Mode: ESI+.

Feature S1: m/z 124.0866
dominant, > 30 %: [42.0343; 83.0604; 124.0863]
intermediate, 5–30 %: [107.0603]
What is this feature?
Composition C6H10N3+; not identified further. Confidence 1.00.
Fragment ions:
  m/z 42.0343 C2H4N+ (C4H6N2 lost)
  m/z 83.0604 C4H7N2+ (C2H3N lost)
  m/z 107.0603 C6H7N2+ (NH3 lost)
  m/z 124.0863 precursor

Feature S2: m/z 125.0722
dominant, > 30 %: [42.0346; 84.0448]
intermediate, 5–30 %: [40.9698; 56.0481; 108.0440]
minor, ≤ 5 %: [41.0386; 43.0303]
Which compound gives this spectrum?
Composition C6H9N2O+; not identified further. Confidence 0.91.
Fragment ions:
  m/z 42.0346 C2H4N+ (C4H5NO lost)
  m/z 84.0448 C4H6NO+ (C2H3N lost)
  m/z 108.0440 C6H6NO+ (NH3 lost)

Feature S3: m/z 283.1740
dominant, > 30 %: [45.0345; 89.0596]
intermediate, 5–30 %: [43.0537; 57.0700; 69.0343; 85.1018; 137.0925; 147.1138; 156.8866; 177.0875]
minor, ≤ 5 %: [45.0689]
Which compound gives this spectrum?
Hexaethylene glycol, OCCOCCOCCOCCOCCOCCO; C12H26O7, [M+H]+. No standard was run. Confidence 0.93.
Chance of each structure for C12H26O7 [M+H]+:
  Hexaethylene glycol, OCCOCCOCCOCCOCCOCCO, p=93%
  something else, p=7%
Fragment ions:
  m/z 43.0537 C3H7+
  m/z 45.0345 C2H5O+
  m/z 57.0700 C4H9+
  m/z 69.0343 C4H5O+
  m/z 85.1018 C6H13+
  m/z 89.0596 C4H9O2+ from *CCOCCO

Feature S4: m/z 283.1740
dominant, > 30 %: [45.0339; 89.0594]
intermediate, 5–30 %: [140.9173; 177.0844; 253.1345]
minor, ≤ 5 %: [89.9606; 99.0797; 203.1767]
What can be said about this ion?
Hexaethylene glycol, OCCOCCOCCOCCOCCOCCO; C12H26O7, [M+H]+. No standard was run. Confidence 0.94.
Chance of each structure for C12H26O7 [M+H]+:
  Hexaethylene glycol, OCCOCCOCCOCCOCCOCCO, p=94%
  something else, p=6%
Fragment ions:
  m/z 45.0339 C2H5O+
  m/z 89.0594 C4H9O2+ from *CCOCCO
  m/z 99.0797 C6H11O+

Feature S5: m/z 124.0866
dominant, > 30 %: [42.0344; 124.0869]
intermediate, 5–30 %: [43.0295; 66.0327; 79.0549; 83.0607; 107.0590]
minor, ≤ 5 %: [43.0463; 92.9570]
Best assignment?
Composition C6H10N3+; not identified further. Confidence 1.00.
Fragment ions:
  m/z 42.0344 C2H4N+ (C4H6N2 lost)
  m/z 66.0327 C4H4N+ (C2H6N2 lost)
  m/z 83.0607 C4H7N2+ (C2H3N lost)
  m/z 124.0869 precursor

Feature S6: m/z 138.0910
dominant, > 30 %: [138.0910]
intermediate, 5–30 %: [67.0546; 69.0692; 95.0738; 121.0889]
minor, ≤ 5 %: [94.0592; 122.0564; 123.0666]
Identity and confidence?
Composition C8H12NO+; not identified further. Confidence 1.00.
Chance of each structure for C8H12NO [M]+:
  1-hydroxy-2,3,6-trimethylpyridin-1-ium, Cc1ccc(C)[n+](O)c1C, p=8%
  1-hydroxy-3,4,5-trimethylpyridin-1-ium, Cc1c[n+](O)cc(C)c1C, p=7%
  1-hydroxy-2,4,5-trimethylpyridin-1-ium, Cc1cc(C)[n+](O)cc1C, p=6%
  1-hydroxy-2,4,6-trimethylpyridin-1-ium, Cc1cc(C)[n+](O)c(C)c1, p=6%
  1-hydroxy-2,3,4-trimethylpyridin-1-ium, Cc1cc[n+](O)c(C)c1C, p=5%
  something else, p=68%
Fragment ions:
  m/z 67.0546 C5H7+ (C3H5NO lost)
  m/z 69.0692 C5H9+ (C3H3NO lost)
  m/z 121.0889 C8H11N+•
  m/z 123.0666 C7H9NO+•
  m/z 138.0910 precursor

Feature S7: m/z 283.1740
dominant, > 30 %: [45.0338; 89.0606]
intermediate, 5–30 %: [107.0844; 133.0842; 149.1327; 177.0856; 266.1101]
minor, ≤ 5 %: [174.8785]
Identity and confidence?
Hexaethylene glycol, OCCOCCOCCOCCOCCOCCO; C12H26O7, [M+H]+. No standard was run. Confidence 0.95.
Chance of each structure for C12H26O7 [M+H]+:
  Hexaethylene glycol, OCCOCCOCCOCCOCCOCCO, p=95%
  something else, p=5%
Fragment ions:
  m/z 45.0338 C2H5O+
  m/z 89.0606 C4H9O2+ from *CCOCCO
  m/z 107.0844 C8H11+
  m/z 149.1327 C11H17+

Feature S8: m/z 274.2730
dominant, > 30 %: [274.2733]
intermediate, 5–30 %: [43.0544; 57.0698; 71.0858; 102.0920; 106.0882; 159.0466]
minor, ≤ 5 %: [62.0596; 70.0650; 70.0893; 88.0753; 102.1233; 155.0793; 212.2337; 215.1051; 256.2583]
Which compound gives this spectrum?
Likely formula C16H35NO2 ([M+H]+, ion C16H36NO2+). Confidence 0.87.
Chance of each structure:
  Lauryldiethanolamine, CCCCCCCCCCCCN(CCO)CCO as [M+H]+, p=34%
  Palmitic acid, CCCCCCCCCCCCCCCC(=O)O as [M+NH4]+, p=6%
  something else, p=60%
Fragment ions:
  m/z 43.0544 C3H7+
  m/z 57.0698 C4H9+
  m/z 62.0596 C2H8NO+
  m/z 70.0650 C4H8N+
  m/z 71.0858 C5H11+
  m/z 88.0753 C4H10NO+
  m/z 102.0920 C5H12NO+
  m/z 274.2733 precursor

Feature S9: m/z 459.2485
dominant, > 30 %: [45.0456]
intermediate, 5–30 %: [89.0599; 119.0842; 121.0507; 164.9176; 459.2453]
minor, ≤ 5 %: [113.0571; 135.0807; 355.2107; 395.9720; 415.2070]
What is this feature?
Unknown.

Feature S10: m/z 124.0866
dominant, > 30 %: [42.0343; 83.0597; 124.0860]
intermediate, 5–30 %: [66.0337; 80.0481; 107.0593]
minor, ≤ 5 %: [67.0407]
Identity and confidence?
Composition C6H10N3+; not identified further. Confidence 1.00.
Fragment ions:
  m/z 42.0343 C2H4N+ (C4H6N2 lost)
  m/z 66.0337 C4H4N+ (C2H6N2 lost)
  m/z 83.0597 C4H7N2+ (C2H3N lost)
  m/z 107.0593 C6H7N2+ (NH3 lost)
  m/z 124.0860 precursor

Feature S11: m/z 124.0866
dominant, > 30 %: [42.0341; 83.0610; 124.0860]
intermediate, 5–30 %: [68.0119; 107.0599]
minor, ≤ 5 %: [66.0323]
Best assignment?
Composition C6H10N3+; not identified further. Confidence 1.00.
Fragment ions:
  m/z 42.0341 C2H4N+ (C4H6N2 lost)
  m/z 83.0610 C4H7N2+ (C2H3N lost)
  m/z 107.0599 C6H7N2+ (NH3 lost)
  m/z 124.0860 precursor

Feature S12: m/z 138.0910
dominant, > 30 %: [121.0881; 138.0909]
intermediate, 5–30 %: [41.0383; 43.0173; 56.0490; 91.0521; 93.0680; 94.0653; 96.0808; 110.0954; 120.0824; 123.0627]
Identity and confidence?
Likely formula C8H11NO ([M+H]+, ion C8H12NO+). Confidence 0.72.
Chance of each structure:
  2,4,6-Trimethylpyridine 1-oxide, Cc1cc(C)[n+]([O-])c(C)c1 as [M+H]+, p=25%
  1-hydroxy-2,4,5-trimethylpyridin-1-ium, Cc1cc(C)[n+](O)cc1C as [M]+, p=13%
  1-hydroxy-2,3,6-trimethylpyridin-1-ium, Cc1ccc(C)[n+](O)c1C as [M]+, p=9%
  1-hydroxy-2,3,4-trimethylpyridin-1-ium, Cc1cc[n+](O)c(C)c1C as [M]+, p=7%
  2,3,5-trimethyl-1-oxidopyridin-1-ium, Cc1cc(C)c(C)[n+]([O-])c1 as [M+H]+, p=4%
  something else, p=42%
Fragment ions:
  m/z 41.0383 C3H5+ (C5H7NO lost)
  m/z 43.0173 C2H3O+ (C6H9N lost)
  m/z 56.0490 C3H6N+ (C5H6O lost)
  m/z 94.0653 C6H8N+ (C2H4O lost)
  m/z 96.0808 C6H10N+ (C2H2O lost)
  m/z 110.0954 C7H12N+ (CO lost)
  m/z 121.0881 C8H11N+•
  m/z 138.0909 precursor

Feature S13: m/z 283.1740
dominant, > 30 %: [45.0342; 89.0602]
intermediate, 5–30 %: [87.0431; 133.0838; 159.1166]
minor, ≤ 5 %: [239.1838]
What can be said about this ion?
Hexaethylene glycol, OCCOCCOCCOCCOCCOCCO; C12H26O7, [M+H]+. No standard was run. Confidence 0.95.
Chance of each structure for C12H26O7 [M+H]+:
  Hexaethylene glycol, OCCOCCOCCOCCOCCOCCO, p=95%
  something else, p=5%
Fragment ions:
  m/z 45.0342 C2H5O+
  m/z 87.0431 C4H7O2+
  m/z 89.0602 C4H9O2+ from *CCOCCO

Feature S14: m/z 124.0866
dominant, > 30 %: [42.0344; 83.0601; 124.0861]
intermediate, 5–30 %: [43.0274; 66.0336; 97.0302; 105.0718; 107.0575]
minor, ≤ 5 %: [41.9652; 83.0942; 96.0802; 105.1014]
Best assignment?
Composition C6H10N3+; not identified further. Confidence 0.98.
Fragment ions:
  m/z 42.0344 C2H4N+ (C4H6N2 lost)
  m/z 66.0336 C4H4N+ (C2H6N2 lost)
  m/z 83.0601 C4H7N2+ (C2H3N lost)
  m/z 124.0861 precursor

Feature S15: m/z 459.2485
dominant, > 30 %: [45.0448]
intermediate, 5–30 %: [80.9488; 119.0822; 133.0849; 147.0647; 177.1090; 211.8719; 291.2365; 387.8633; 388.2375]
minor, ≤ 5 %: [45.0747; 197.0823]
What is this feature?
Not annotated.

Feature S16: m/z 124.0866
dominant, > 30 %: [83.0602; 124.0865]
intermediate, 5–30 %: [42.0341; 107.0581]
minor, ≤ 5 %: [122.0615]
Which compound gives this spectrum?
Composition C6H10N3+; not identified further. Confidence 1.00.
Fragment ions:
  m/z 42.0341 C2H4N+ (C4H6N2 lost)
  m/z 83.0602 C4H7N2+ (C2H3N lost)
  m/z 124.0865 precursor

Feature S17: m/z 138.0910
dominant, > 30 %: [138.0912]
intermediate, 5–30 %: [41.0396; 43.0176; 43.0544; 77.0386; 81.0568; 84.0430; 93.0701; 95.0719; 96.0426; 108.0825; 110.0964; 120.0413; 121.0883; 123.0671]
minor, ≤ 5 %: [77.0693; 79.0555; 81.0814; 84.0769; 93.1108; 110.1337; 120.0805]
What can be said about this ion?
Likely formula C8H11NO ([M+H]+, ion C8H12NO+). Confidence 0.86.
Chance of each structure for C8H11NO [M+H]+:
  2-amino-3,4-dimethylcyclohexa-2,4-dien-1-one, CC1=CCC(=O)C(N)=C1C, p=12%
  4-amino-2,3-dimethylcyclohexa-2,4-dien-1-one, CC1=C(C)C(N)=CCC1=O, p=11%
  CC1=CCC(C=NO)=CC1, p=7%
  something else, p=70%
Fragment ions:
  m/z 41.0396 C3H5+ (C5H7NO lost)
  m/z 43.0176 C2H3O+ (C6H9N lost)
  m/z 43.0544 C3H7+ (C5H5NO lost)
  m/z 77.0386 C6H5+ (C2H7NO lost)
  m/z 93.0701 C7H9+ (CH3NO lost)
  m/z 110.0964 C7H12N+ (CO lost)
  m/z 120.0805 C8H10N+ (H2O lost)
  m/z 121.0883 C8H11N+•
  m/z 123.0671 C7H9NO+•
  m/z 138.0912 precursor

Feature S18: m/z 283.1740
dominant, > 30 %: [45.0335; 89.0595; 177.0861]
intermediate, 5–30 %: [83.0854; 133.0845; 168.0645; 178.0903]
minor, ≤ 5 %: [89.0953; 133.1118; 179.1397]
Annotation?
Hexaethylene glycol, OCCOCCOCCOCCOCCOCCO; C12H26O7, [M+H]+. No standard was run. Class: Organooxygen compounds. Confidence 0.94.
Chance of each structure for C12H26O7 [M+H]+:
  Hexaethylene glycol, OCCOCCOCCOCCOCCOCCO, p=94%
  something else, p=6%
Fragment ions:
  m/z 45.0335 C2H5O+
  m/z 83.0854 C6H11+
  m/z 89.0595 C4H9O2+ from *CCOCCO

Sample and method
Sample origin: Homo sapiens
Instrument: 6545 Q-TOF LC/MS
Title: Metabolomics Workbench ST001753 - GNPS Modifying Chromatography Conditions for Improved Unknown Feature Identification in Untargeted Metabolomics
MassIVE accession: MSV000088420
